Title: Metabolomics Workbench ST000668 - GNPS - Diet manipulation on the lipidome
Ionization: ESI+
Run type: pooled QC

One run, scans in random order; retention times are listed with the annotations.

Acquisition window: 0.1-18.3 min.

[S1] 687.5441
687.5396,1000 [C38H76N2O6P+ precursor]; 184.0726,811 [C5H15NO4P+]; 391.2831,601; 149.0228,523 [C8H5O3+]; 436.3390,409; 167.0329,136; 279.1569,117; 209.0807,68; 419.3130,61; 191.0681,52
SM 33:2;O2, C38H75N2O6P, [M+H]+; sphingomyelin by its class-specific fragments. Sum composition; the individual chains are not resolved. It comes off at 304 s.

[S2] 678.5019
678.5056,1000 [C36H73NO8P+ precursor]; 653.4385,858; 184.0730,522 [C5H15NO4P+]; 621.3463,486; 670.4659,363; 519.3657,31; 385.2923,25; 185.0758,25; 533.3828,23; 340.3547,22
Lipid: PC 28:0 (C36H72NO8P, [M+H]+). Sum composition; the individual chains are not resolved. It comes off at 326 s.

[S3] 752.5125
752.5189,1000 [C40H76NNaO8P+ precursor]; 693.4440,133 [C37H67NaO8P+ (C3H9N lost)]; 569.4521,113; 547.4706,29; 146.9813,15 [C2H5NaO4P+]; 750.1085,5
Ion C40H76NNaO8P+, likely [M+Na]+ of C40H76NO8P; structure open. Likely class: Glycerophospholipids. It comes off at 347 s.

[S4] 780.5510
780.5516,1000 [C44H79NO8P+ precursor]; 184.0738,244 [C5H15NO4P+]; 778.5368,185; 774.5624,111; 778.2281,51; 754.5367,38 [C42H77NO8P+ (C2H2 lost)]; 766.5359,14 [C43H77NO8P+ (CH2 lost)]; 772.5472,14; 373.0987,10; 357.0682,9
phosphatidylcholine; PC 36:5; C44H78NO8P; [M+H]+. It comes off at 339 s.

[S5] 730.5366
730.5359,1000 [C40H77NO8P+ precursor]; 184.0735,300 [C5H15NO4P+]; 719.5670,122; 551.3270,26; 439.2023,13; 495.2632,11; 609.3782,9; 728.1957,5
[M+H]+ of PC 32:2, C40H76NO8P (rule-based lipid annotation). Sum composition; the individual chains are not resolved. It comes off at 341 s.

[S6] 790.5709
790.5716,1000 [C46H81NO7P+ precursor]; 184.0731,197 [C5H15NO4P+]; 787.5928,157; 649.5156,32; 605.5457,7; 185.0761,7; 788.0408,7; 550.3252,6
[M+H]+ of PC O-38:7, C46H80NO7P (rule-based lipid annotation). It comes off at 396 s.

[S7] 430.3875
430.3878,1000 [C25H52NO4+ precursor]; 297.2780,174 [C19H37O2+]; 174.1481,152 [C9H20NO2+]; 156.1379,43 [C9H18NO+]; 412.3759,12 [C25H50NO3+ (H2O lost)]
Ion C25H52NO4+, likely [M+H]+ of C25H51NO4; structure open. Likely class: Fatty Acyls. It comes off at 258 s.
Ranked candidates for C25H51NO4 [M+H]+: CCCCCCCCCCCCCCCC(=O)OC(C)CN(CC(C)O)CC(C)O (in silico) (0.17) | not listed (0.83)

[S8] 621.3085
621.3066,1000 [C33H51O7P2+ precursor]; 509.1839,300 [C25H35O7P2+]; 565.2464,208 [C29H43O7P2+ (C4H8 lost)]; 453.1218,76 [C21H27O7P2+]; 335.1773,64; 279.1153,51; 223.0531,45; 417.1582,41 [C19H31O6P2+]; 271.2063,38 [C19H27O+]; 433.1538,17 [C19H31O7P2+]
Ion C33H51O7P2+, likely [M+H]+ of C33H50O7P2; structure open. Likely class: Benzene and substituted derivatives. It comes off at 281 s.
Ranked candidates for C33H50O7P2 [M+H]+: CC(C)(C)c1ccc(OP2OCC3(CO2)COP(=O)(Oc2ccc(C(C)(C)C)cc2C(C)(C)C)OC3)c(C(C)(C)C)c1 (0.30) | CC(C)(C)c1ccc(OP2(=O)OCC3(CO2)COP(=O)(c2ccc(C(C)(C)C)cc2C(C)(C)C)OC3)c(C(C)(C)C)c1 (in silico) (0.04) | not listed (0.66)

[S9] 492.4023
391.2855,1000 [C24H39O4+]; 149.0232,535 [C8H5O3+]; 102.1287,486 [C6H16N+]; 478.3900,412 [C29H52NO4+ (CH2 lost)]; 436.3452,343 [C26H46NO4+ (C4H8 lost)]; 279.1592,273 [C16H23O4+]; 191.0688,222 [C11H11O3+]; 449.3380,211; 167.0327,183 [C8H7O4+]; 475.2915,103
Ion formula C30H54NO4+; adduct and structure open. It comes off at 211 s.

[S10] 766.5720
766.5684,1000 [C44H81NO7P+ precursor]; 184.0731,298 [C5H15NO4P+]; 625.5172,151; 748.5253,39; 764.1145,21; 526.3273,20 [C28H49NO6P+]; 385.2736,12; 480.3419,8; 124.9997,7; 364.2612,5
Level 3: PC O-36:5 | C44H80NO7P | [M+H]+. Sum composition; the individual chains are not resolved. It comes off at 400 s.

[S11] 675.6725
338.3409,1000 [C22H44NO+]; 675.6738,376 [C44H87N2O2+ precursor]; 321.3147,100 [C22H41O+]; 303.3037,45 [C22H39+]; 324.3252,20
Ion formula C44H87N2O2+; adduct and structure open. Likely class: Fatty Acyls. It comes off at 271 s.

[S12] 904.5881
627.5335,1000 [C41H71O4+]; 603.5325,233 [C39H71O4+]; 842.5740,193; 887.5610,186 [C47H84O13P+ (NH3 lost)]; 904.5837,177 [C47H87NO13P+ precursor]; 780.5498,123; 801.5508,83; 756.5526,75 [C42H79NO8P+]; 829.5746,71; 341.3033,64 [C21H41O3+]
Lipid: PI 38:4 (C47H83O13P, [M+NH4]+). Only the total of carbons and double bonds is known. It comes off at 353 s.

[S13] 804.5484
804.5501,1000 [C46H79NO8P+ precursor]; 703.5721,387; 757.5541,275; 184.0728,261 [C5H15NO4P+]; 761.6053,86; 745.4705,35; 621.4789,27; 413.2662,6; 780.5458,5; 744.4534,5
phosphatidylcholine; PC 38:7; C46H78NO8P; [M+H]+. Only the total of carbons and double bonds is known. It comes off at 358 s.

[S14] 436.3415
149.0227,1000 [C8H5O3+]; 391.2820,577 [C24H39O4+ (C2H7N lost)]; 436.3400,366 [C26H46NO4+ precursor]; 167.0324,185 [C8H7O4+]; 279.1578,142 [C16H23O4+]; 150.0263,95; 209.0792,90 [C11H13O4+]; 151.0277,73; 191.0686,71 [C11H11O3+]; 393.2873,62
Ion C26H46NO4+, likely [M+NH4]+ of C26H42O4; structure open. Likely class: Benzene and substituted derivatives. It comes off at 303 s.

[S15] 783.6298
184.0728,1000 [C5H15NO4P+]; 764.5922,455; 758.5658,142; 724.4899,108; 600.5001,63; 185.0751,44; 763.5876,29; 579.5297,20; 578.5180,20; 765.6191,19
Level 3: SM 40:3;O2 | C45H87N2O6P | [M+H]+. Sum composition; the individual chains are not resolved. It comes off at 414 s.

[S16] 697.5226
697.5231,1000 [C37H75N2NaO6P+ precursor]; 638.4510,280 [C34H66NNaO6P+ (C3H9N lost)]; 514.4589,175; 592.4692,19; 695.2889,7; 146.9815,5
[M+Na]+ of SM 32:1;O2, C37H75N2O6P. It comes off at 311 s.

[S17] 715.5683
184.0733,1000 [C5H15NO4P+]; 689.5585,878 [C38H78N2O6P+ (C2H2 lost)]; 715.5732,712 [C40H80N2O6P+ precursor]; 627.5327,150; 341.3039,21; 124.9994,14; 671.5478,13
Fragments are those of a sphingomyelin. Mass fits SM 35:2;O2, C40H79N2O6P, as [M+H]+. It comes off at 351 s.

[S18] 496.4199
496.4195,1000 [C26H58NO7+ precursor]; 283.1751,737 [C12H27O7+]; 479.3923,160 [C26H55O7+ (NH3 lost)]; 133.0858,144; 339.2201,106; 184.0732,85; 177.1118,79; 89.0607,48; 381.2679,38; 239.1478,22
Ion C26H58NO7+, likely [M+NH4]+ of C26H54O7; structure open. Likely class: Organooxygen compounds. It comes off at 147 s.
Ranked candidates for C26H54O7 [M+NH4]+: 3,6,9,12,15,18-Hexaoxadotriacontan-1-ol, CCCCCCCCCCCCCCOCCOCCOCCOCCOCCOCCO (0.30) | CCCCCCCCCCCCC(C)OCCOCCOCCOCCOCCOCCO (in silico) (0.07) | not listed (0.63)

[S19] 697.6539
360.3239,1000; 338.3416,221 [C22H44NO+]; 675.6732,101; 697.6564,80 [C44H86N2NaO2+ precursor]; 321.3138,39; 303.3035,19
Ion formula C44H86N2NaO2+; adduct and structure open. It comes off at 271 s.

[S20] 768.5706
579.5319,1000 [C37H71O4+]; 764.5270,142; 623.5003,135 [C34H72O7P+]; 768.5714,134 [C40H83NO10P+ precursor]; 751.5433,51 [C40H80O10P+ (NH3 lost)]; 184.0722,35; 759.5676,28; 760.5714,26; 758.5641,15; 327.2876,12
phosphatidylglycerol (or its isomer BMP); PG 34:0; C40H79O10P; [M+NH4]+. It comes off at 381 s.

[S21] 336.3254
336.3252,1000 [C22H42NO+ precursor]; 319.2982,562 [C22H39O+ (NH3 lost)]; 301.2876,154 [C22H37+ (H2O + NH3 lost)]; 135.1162,36 [C10H15+]; 133.1013,34 [C10H13+]; 55.0566,32; 123.1169,31 [C9H15+]; 147.1173,29 [C11H15+]; 149.1315,29 [C11H17+]; 254.2478,27 [C16H32NO+ (C6H10 lost)]
Tentative composition C22H42NO+. It comes off at 233 s.
